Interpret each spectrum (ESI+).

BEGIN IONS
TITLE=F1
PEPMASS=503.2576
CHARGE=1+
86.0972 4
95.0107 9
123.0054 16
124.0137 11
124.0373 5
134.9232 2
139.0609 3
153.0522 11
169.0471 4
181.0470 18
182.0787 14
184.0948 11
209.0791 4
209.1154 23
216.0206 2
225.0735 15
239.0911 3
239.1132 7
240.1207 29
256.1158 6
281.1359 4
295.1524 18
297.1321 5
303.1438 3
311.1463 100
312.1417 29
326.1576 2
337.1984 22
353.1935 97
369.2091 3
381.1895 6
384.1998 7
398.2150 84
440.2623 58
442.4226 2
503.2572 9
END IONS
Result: Unassigned. tR 346 s.

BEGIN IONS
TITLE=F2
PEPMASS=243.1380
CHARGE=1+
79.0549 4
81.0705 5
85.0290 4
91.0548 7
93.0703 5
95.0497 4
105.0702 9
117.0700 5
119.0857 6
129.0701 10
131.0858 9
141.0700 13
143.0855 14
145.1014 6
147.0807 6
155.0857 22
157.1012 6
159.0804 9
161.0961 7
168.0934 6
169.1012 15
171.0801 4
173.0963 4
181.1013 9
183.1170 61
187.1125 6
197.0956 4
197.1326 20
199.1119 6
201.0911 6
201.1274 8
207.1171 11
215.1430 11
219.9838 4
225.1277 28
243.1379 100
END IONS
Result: Fragment formulas: 225.1277 C16H17O+, 183.1170 C14H15+, 155.0857 C12H11+. The ion is C16H19O2+. Confidence 1.00. tR 350 s.

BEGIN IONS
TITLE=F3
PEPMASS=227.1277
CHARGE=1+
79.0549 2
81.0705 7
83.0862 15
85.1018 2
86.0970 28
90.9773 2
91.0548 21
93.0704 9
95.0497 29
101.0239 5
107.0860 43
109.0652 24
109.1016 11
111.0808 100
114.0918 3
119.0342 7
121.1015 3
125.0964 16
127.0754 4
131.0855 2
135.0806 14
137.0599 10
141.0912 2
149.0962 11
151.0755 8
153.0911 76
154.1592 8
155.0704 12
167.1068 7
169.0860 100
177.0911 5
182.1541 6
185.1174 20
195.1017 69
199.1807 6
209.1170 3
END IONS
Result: Precursor ion composition C12H19O4+; no structure assigned. tR 339 s.

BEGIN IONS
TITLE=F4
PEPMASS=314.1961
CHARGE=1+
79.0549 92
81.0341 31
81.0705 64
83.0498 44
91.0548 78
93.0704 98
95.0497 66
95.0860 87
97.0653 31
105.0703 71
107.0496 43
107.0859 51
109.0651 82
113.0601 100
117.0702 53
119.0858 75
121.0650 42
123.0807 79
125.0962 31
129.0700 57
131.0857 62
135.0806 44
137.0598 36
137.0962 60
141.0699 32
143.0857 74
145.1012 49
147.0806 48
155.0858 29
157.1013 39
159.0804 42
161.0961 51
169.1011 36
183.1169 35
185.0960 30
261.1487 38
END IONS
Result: Assigned ions: 113.0601 C6H9O2+, 93.0704 C7H9+, 79.0549 C6H7+. Likely formula C16H24O5 ([M+NH4]+, ion C16H28NO5+). Confidence 0.99. tR 350 s.

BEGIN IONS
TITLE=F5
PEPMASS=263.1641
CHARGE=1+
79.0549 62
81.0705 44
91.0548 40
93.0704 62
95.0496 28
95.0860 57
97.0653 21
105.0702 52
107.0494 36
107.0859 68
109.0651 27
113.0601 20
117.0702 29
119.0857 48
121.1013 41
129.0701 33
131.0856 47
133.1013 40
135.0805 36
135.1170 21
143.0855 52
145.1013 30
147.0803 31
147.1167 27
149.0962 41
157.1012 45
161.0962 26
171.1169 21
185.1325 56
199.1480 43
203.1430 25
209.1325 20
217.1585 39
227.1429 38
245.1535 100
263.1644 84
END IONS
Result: The ion is C16H23O3+. Confidence 1.00. tR 365 s.

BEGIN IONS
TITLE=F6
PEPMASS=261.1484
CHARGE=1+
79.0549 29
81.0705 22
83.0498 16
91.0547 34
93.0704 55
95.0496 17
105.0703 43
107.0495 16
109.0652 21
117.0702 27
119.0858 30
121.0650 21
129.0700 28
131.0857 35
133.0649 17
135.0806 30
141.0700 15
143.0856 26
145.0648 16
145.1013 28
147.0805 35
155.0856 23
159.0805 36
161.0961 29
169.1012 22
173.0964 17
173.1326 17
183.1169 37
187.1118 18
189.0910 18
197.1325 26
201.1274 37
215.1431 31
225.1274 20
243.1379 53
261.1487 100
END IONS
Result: Main product ions: 243.1379 C16H19O2+, 105.0703 C8H9+, 93.0704 C7H9+. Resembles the [M+H]+ spectrum of a known compound (CCCCC=CC=CC1=C(C=CCCCCC(=O)O)CCC1=O, m/z 317.2111); the precursor differs by -C4H8. Formula C16H20O3, [M+H]+. The formula is firmer than the structure. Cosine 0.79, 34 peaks. Co-elutes with F4, which gives this ion as a fragment: possibly formed in the source. tR 346 s.

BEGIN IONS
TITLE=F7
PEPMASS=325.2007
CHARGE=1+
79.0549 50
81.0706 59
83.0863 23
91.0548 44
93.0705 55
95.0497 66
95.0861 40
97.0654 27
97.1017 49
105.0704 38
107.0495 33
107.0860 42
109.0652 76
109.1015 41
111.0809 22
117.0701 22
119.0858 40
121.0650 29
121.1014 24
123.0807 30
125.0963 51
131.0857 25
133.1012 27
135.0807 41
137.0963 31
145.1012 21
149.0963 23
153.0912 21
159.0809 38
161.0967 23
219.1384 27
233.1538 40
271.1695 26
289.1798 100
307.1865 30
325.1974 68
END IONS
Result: No annotation. tR 363 s.

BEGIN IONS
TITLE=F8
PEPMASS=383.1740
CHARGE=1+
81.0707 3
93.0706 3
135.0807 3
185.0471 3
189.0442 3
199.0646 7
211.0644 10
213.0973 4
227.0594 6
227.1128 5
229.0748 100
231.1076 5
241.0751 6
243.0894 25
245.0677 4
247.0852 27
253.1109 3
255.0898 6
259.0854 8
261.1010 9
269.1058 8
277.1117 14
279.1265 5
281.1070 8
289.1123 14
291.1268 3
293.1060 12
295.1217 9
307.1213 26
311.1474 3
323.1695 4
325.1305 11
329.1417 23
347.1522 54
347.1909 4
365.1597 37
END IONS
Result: No confident match or formula. tR 340 s.

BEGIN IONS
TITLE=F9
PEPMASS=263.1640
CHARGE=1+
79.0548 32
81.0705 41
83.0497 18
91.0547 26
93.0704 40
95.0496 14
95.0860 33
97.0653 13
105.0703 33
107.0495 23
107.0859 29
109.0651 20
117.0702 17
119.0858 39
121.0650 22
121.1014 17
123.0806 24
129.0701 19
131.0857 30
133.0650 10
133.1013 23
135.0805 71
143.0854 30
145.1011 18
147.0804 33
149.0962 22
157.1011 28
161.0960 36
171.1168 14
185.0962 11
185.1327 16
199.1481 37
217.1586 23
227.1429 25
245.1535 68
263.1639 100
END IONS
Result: The ion is C16H23O3+. Confidence 1.00. tR 353 s.

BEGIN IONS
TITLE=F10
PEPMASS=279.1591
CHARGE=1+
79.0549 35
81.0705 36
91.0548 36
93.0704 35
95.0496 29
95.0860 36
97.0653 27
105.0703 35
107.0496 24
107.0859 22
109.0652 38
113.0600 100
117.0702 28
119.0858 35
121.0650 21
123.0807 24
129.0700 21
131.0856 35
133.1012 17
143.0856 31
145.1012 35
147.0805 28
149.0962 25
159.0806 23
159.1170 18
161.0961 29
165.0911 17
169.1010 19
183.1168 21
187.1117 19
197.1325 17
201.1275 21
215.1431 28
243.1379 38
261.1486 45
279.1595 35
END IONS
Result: Assigned ions: 261.1486 C16H21O3+, 113.0600 C6H9O2+. The ion is C16H23O4+. Confidence 1.00. tR 342 s.

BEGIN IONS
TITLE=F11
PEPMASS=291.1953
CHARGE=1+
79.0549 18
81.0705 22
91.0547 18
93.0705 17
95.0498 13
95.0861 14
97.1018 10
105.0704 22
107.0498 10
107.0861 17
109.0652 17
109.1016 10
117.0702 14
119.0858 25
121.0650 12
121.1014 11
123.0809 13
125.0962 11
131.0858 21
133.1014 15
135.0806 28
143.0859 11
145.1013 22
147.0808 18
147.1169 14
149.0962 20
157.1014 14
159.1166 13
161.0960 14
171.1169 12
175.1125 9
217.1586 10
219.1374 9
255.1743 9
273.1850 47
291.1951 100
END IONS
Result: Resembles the [M+H]+ spectrum of 8-[3-oxo-2-[(E)-pent-2-enyl]cyclopenten-1-yl]octanoic acid (CCC=CCC1=C(CCCCCCCC(=O)O)CCC1=O, m/z 293.2111); the precursor differs by -H2. Formula C18H26O3, [M+H]+. Most simply two fewer hydrogens (one more ring or double bond), position undetermined. The scaffold is a hypothesis. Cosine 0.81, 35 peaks. tR 363 s.

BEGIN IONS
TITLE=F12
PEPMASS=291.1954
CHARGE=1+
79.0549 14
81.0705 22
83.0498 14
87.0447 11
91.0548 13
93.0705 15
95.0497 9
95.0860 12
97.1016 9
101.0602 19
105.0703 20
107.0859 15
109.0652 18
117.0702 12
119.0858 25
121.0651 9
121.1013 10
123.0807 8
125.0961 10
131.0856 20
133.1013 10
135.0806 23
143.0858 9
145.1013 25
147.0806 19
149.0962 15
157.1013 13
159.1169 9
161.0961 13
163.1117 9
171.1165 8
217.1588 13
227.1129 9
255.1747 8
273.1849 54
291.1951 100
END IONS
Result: Fragment formulas: 273.1849 C18H25O2+, 145.1013 C11H13+, 135.0806 C9H11O+, 119.0858 C9H11+. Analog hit: FA 18:2;O3 | [M+H-2H2O]+ | delta -2.0157 | -H2. That gives C18H27O3+. The scaffold is a hypothesis. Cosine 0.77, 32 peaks. tR 350 s.

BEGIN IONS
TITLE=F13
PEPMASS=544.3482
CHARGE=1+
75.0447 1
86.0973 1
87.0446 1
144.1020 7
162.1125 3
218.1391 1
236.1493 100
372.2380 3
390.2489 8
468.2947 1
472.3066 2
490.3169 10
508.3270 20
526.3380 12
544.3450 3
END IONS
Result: Likely formula C28H49NO9 ([M+H]+, ion C28H50NO9+). Confidence 0.90. tR 351 s.

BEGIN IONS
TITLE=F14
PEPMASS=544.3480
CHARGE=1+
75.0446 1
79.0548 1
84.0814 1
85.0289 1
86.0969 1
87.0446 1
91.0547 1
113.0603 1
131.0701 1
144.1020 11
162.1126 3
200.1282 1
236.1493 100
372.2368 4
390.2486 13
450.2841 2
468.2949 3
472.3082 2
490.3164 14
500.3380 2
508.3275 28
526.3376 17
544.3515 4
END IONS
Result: Likely formula C28H49NO9 ([M+H]+, ion C28H50NO9+). Confidence 0.90. tR 362 s.

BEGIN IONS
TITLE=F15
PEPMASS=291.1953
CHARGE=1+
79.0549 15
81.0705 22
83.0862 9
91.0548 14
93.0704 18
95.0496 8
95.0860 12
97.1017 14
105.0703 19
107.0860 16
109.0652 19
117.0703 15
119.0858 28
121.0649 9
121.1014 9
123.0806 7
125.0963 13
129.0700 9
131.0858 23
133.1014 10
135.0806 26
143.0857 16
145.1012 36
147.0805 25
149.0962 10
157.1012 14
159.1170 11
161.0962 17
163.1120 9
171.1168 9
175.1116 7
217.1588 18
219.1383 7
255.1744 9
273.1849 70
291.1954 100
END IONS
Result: Main product ions: 273.1849 C18H25O2+, 145.1012 C11H13+, 135.0806 C9H11O+, 119.0858 C9H11+. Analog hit: FA 18:2;O3 | [M+H-2H2O]+ | delta -2.0157 | -H2. Ion formula C18H27O3+. The formula is firmer than the structure. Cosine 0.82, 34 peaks. tR 338 s.

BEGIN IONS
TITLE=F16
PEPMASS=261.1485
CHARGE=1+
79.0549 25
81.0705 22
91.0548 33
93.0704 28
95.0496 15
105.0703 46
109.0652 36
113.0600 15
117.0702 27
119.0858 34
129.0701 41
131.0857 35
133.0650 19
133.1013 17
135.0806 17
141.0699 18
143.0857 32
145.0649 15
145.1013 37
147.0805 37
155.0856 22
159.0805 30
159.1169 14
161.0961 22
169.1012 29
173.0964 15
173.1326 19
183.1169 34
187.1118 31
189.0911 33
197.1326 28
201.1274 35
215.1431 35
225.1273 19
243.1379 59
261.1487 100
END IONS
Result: Main product ions: 243.1379 C16H19O2+, 201.1274 C14H17O+, 147.0805 C10H11O+, 145.1013 C11H13+, 129.0701 C10H9+, 105.0703 C8H9+. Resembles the [M+H]+ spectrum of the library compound (CCCCC=CC=CC1=C(C=CCCCCC(=O)O)CCC1=O, m/z 317.2111); the precursor differs by -C4H8. Likely C16H20O3, observed as [M+H]+. The link is tentative. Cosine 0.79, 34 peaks. Co-elutes with F10, which gives this ion as a fragment: possibly formed in the source. tR 340 s.

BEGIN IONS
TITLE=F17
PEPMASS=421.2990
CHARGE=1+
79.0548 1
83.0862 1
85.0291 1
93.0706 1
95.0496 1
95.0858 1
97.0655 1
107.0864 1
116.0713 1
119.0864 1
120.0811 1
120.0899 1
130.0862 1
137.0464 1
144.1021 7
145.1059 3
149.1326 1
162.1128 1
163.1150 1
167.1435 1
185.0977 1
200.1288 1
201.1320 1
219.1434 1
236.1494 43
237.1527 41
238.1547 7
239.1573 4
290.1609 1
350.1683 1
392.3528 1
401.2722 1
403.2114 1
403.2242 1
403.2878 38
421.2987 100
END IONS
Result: No annotation. tR 361 s.

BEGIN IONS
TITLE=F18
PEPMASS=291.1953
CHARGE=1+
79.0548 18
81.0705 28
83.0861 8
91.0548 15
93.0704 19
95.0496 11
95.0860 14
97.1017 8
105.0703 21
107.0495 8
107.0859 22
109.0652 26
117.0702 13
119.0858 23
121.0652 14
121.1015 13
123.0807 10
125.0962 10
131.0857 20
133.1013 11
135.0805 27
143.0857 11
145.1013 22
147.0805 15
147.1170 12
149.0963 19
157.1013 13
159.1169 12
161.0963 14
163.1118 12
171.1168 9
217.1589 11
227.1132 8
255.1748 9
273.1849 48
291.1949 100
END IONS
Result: Fragment formulas: 273.1849 C18H25O2+, 135.0805 C9H11O+, 81.0705 C6H9+. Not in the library, but it fragments like 8-[3-oxo-2-[(E)-pent-2-enyl]cyclopenten-1-yl]octanoic acid (CCC=CCC1=C(CCCCCCCC(=O)O)CCC1=O) offset by -2.0157 = -H2. Ion C18H27O3+, neutral C18H26O3. Likely change: two fewer hydrogens (one more ring or double bond). Treat the relationship as a lead only. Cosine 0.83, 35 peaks. tR 357 s.

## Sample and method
Source given for the study: environmental samples
Acquired on: Q Exactive
Preparation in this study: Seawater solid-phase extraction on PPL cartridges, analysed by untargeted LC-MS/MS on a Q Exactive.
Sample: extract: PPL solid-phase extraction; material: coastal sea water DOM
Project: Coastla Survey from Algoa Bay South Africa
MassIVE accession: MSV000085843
